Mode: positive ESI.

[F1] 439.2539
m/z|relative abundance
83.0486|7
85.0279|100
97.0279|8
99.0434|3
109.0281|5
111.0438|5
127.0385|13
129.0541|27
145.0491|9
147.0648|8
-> Peaks explained: 129.0541 C6H9O3+, 127.0385 C6H7O3+, 85.0279 C4H5O2+. Ion C20H39O10+, likely [M+H]+ of C20H38O10; structure open. Class: Fatty Acyls. (p = 0.97). Elutes at 10.3 min.
Candidates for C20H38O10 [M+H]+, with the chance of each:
CCCCCCCCOC1OC(CO)C(O)C(O)C1OC1OC(C)C(O)C(O)C1O (0.11)
CCCCCCCCOC1OC(CO)C(OC2OC(C)C(O)C(O)C2O)C(O)C1O (0.04)
CCCCCCCCOC1OC(COC2OC(C)C(O)C(O)C2O)C(O)C(O)C1O (0.04)
CCCCCCCCOC1OC(CO)C(O)C(OC2OC(C)C(O)C(O)C2O)C1O (0.03)
something else (0.78)

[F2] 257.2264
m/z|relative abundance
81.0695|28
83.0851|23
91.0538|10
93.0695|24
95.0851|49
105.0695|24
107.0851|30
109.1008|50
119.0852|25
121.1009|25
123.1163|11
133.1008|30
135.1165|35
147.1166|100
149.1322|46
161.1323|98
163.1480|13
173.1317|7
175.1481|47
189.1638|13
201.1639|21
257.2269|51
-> Peaks explained: 161.1323 C12H17+, 147.1166 C11H15+. Composition C19H29+; not identified further. Class: Steroids and steroid derivatives. (p = 1.00). Elutes at 10.3 min.
Candidates, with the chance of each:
Androstane-3,17-diol, CC12CCC3C(CCC4CC(O)CCC43C)C1CCC2O as [M+H-2H2O]+ (0.11)
CC12CCCC1C1CC=C3CC(O)CCC3(C)C1CC2 as [M+H-H2O]+ (0.09)
CC12CCCC=C1CCC1C2CCC2(C)C(O)CCC12 as [M+H-H2O]+ (0.09)
something else (0.71)

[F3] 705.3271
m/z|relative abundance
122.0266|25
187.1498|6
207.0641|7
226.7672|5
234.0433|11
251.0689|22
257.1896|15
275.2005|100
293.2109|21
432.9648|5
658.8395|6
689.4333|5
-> Unknown. Elutes at 10.4 min.

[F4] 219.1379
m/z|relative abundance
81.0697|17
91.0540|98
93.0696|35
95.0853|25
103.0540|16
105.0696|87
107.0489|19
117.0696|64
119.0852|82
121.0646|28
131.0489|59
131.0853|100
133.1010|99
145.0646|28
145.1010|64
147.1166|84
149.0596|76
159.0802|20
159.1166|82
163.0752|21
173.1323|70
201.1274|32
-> Composition C14H19O2+; not identified further. (p = 1.00). Elutes at 10.4 min.

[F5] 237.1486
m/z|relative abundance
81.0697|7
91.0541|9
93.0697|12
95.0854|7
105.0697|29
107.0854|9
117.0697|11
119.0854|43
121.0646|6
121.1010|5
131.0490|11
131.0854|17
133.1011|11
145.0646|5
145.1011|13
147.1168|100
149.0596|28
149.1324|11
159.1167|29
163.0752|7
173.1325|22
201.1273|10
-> Peaks explained: 159.1167 C12H15+, 147.1168 C11H15+, 119.0854 C9H11+, 105.0697 C8H9+. Composition C14H21O3+; not identified further. (p = 1.00). Elutes at 10.5 min.

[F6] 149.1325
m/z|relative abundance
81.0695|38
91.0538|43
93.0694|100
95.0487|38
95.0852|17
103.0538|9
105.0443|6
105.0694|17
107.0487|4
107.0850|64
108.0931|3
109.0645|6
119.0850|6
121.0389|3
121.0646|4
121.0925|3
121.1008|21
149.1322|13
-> Fragments: 107.0850 C8H11+, 93.0694 C7H9+, 91.0538 C7H7+. Composition C11H17+; not identified further. (p = 1.00). Elutes at 10.5 min.

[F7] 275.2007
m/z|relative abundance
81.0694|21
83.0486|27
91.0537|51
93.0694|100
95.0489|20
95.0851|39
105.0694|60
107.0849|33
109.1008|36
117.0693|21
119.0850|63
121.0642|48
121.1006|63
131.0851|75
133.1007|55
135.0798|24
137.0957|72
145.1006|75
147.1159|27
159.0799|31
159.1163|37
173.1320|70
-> Fragments: 145.1006 C11H13+, 137.0957 C9H13O+, 131.0851 C10H11+, 93.0694 C7H9+. Composition C18H27O2+; not identified further. (p = 1.00). Elutes at 10.5 min.

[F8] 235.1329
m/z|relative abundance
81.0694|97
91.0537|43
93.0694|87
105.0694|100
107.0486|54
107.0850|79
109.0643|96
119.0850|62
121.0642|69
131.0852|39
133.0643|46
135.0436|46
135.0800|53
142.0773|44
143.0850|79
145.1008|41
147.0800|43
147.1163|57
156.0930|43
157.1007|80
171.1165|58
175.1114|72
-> Fragments: 157.1007 C12H13+, 109.0643 C7H9O+, 107.0850 C8H11+, 105.0694 C8H9+, 93.0694 C7H9+, 81.0694 C6H9+. Composition C14H19O3+; not identified further. (p = 1.00). Elutes at 10.5 min.

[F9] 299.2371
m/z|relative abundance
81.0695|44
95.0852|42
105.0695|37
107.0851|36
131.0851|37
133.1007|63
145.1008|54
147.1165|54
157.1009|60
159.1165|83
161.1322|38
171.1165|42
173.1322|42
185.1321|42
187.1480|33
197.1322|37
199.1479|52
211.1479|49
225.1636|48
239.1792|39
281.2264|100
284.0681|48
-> Assigned ions: 281.2264 C21H29+, 159.1165 C12H15+, 157.1009 C12H13+, 147.1165 C11H15+, 145.1008 C11H13+, 133.1007 C10H13+. Composition C21H31O+; not identified further. Class: Steroids and steroid derivatives. (p = 1.00). Elutes at 10.6 min.

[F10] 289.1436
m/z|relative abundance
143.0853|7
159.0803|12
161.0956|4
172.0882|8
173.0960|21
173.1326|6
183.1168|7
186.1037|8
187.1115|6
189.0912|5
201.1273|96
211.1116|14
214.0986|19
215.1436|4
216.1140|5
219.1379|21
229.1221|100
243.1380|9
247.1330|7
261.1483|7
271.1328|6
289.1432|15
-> Fragments: 229.1221 C15H17O2+, 219.1379 C14H19O2+, 201.1273 C14H17O+, 173.0960 C12H13O+. Composition C17H21O4+; not identified further. (p = 1.00). Elutes at 10.7 min.

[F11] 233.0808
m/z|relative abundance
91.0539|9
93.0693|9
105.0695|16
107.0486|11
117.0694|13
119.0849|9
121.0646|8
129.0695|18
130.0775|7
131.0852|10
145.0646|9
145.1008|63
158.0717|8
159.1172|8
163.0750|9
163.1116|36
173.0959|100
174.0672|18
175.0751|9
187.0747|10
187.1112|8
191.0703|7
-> Main product ions: 145.1008 C11H13+, 129.0695 C10H9+. Composition C13H13O4+; not identified further. (p = 0.98). Elutes at 10.7 min.

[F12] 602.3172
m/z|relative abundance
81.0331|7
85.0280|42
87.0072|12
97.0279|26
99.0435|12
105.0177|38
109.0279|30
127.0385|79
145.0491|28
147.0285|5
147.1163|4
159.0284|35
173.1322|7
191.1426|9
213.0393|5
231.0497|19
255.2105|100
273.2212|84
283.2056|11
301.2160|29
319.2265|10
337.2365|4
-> Ion C29H48NO12+, likely [M+NH4]+ of C29H44O12; structure open. (p = 0.99). Elutes at 10.8 min.

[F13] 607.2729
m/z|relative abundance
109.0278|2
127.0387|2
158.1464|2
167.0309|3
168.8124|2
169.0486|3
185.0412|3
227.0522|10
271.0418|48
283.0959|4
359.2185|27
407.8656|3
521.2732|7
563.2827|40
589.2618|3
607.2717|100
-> Fragment formulas: 359.2185 C20H32NaO4+, 271.0418 C9H12NaO8+, 227.0522 C8H12NaO6+. Ion C29H44NaO12+, likely [M+Na]+ of C29H44O12; structure open. Class: Prenol lipids. (p = 0.98). Elutes at 10.8 min.

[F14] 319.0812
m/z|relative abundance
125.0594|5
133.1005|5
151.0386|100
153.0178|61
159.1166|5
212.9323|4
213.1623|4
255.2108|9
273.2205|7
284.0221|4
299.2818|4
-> Assigned ions: 153.0178 C7H5O4+, 151.0386 C8H7O3+. Ion C16H15O7+, likely [M+H]+ of C16H14O7; structure open. (p = 0.98). Elutes at 10.9 min.
Candidates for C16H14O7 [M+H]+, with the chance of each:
Octoketide 4b, Cc1cc(O)cc2c1C(=O)CC(O)(Cc1cc(=O)cc(O)o1)O2 (0.30)
something else (0.70)

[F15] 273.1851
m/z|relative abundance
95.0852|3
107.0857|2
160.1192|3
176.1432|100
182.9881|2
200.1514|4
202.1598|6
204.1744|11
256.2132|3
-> No confident match or formula. Elutes at 11.1 min.

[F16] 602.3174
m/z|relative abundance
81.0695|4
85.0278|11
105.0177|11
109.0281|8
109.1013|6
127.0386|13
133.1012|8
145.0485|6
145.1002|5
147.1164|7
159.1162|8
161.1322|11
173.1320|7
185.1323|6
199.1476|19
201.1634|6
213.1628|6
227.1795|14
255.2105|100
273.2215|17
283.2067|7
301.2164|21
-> Fragments: 255.2105 C19H27+, 227.1795 C17H23+, 199.1476 C15H19+. Ion C29H48NO12+, likely [M+NH4]+ of C29H44O12; structure open. (p = 0.98). Elutes at 11.3 min.

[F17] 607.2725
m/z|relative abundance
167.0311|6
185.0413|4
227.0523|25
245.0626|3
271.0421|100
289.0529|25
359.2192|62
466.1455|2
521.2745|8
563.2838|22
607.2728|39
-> Ion C29H44NaO12+, likely [M+Na]+ of C29H44O12; structure open. Class: Prenol lipids. (p = 0.99). Elutes at 11.4 min.

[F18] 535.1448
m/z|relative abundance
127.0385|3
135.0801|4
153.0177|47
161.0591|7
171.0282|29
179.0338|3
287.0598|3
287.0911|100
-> Fragments: 287.0911 C16H15O5+, 171.0282 C7H7O5+, 153.0177 C7H5O4+. Composition C25H27O13+; not identified further. Class: Flavonoids. (p = 1.00). Elutes at 11.4 min.

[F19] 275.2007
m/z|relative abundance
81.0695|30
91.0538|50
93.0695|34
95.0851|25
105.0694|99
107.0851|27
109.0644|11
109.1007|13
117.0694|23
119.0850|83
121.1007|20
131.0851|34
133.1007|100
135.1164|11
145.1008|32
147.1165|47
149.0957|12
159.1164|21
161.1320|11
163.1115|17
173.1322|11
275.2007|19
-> Fragment formulas: 147.1165 C11H15+, 133.1007 C10H13+, 119.0850 C9H11+, 105.0694 C8H9+, 93.0695 C7H9+, 91.0538 C7H7+. Composition C18H27O2+; not identified further. (p = 1.00). Elutes at 11.5 min.

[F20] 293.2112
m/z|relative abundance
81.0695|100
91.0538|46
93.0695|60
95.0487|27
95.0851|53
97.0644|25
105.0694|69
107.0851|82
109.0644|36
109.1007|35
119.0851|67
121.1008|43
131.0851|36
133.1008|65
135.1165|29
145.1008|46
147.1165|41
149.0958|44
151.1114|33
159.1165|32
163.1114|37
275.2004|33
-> Assigned ions: 119.0851 C9H11+, 107.0851 C8H11+, 105.0694 C8H9+, 81.0695 C6H9+. Composition C18H29O3+; not identified further. Class: Fatty Acyls. (p = 1.00). Elutes at 11.5 min.

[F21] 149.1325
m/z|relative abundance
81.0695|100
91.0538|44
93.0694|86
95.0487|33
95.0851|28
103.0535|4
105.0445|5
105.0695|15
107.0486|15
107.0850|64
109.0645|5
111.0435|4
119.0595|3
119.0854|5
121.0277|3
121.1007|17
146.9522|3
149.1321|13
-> Main product ions: 107.0850 C8H11+, 93.0694 C7H9+, 81.0695 C6H9+. Composition C11H17+; not identified further. (p = 1.00). Elutes at 11.5 min.

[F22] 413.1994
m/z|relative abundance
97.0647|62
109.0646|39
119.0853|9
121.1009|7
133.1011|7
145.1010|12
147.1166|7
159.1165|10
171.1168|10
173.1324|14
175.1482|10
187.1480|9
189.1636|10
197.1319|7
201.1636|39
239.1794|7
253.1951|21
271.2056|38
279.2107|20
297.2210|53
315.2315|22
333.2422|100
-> Fragment formulas: 333.2422 C21H33O3+, 97.0647 C6H9O+. Ion C21H33O6S+, likely [M+H]+ of C21H32O6S; structure open. (p = 0.99). Elutes at 11.6 min.

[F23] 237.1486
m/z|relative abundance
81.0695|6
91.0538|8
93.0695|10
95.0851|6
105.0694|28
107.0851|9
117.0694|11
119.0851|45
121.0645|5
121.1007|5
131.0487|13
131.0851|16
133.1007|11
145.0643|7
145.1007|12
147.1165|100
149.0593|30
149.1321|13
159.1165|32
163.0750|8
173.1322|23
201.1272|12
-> Assigned ions: 147.1165 C11H15+, 119.0851 C9H11+. Composition C14H21O3+; not identified further. (p = 1.00). Elutes at 11.7 min.

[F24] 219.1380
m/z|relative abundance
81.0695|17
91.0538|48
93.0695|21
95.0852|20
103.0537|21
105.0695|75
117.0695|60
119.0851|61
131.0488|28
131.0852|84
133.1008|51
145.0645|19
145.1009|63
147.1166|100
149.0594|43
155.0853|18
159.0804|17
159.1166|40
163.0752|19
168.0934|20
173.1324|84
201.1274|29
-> Main product ions: 173.1324 C13H17+, 147.1166 C11H15+. Composition C14H19O2+; not identified further. (p = 1.00). Elutes at 11.7 min.

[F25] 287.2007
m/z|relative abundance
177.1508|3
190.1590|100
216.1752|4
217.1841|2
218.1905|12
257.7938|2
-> No confident match or formula. Elutes at 11.8 min.

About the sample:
Organism: Sorghum bicolor
Acquired on: Orbitrap Fusion
Material: root
Method: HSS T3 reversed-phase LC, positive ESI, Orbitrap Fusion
Strain: accession PI29
Study: Sorghum Root Metabolomics
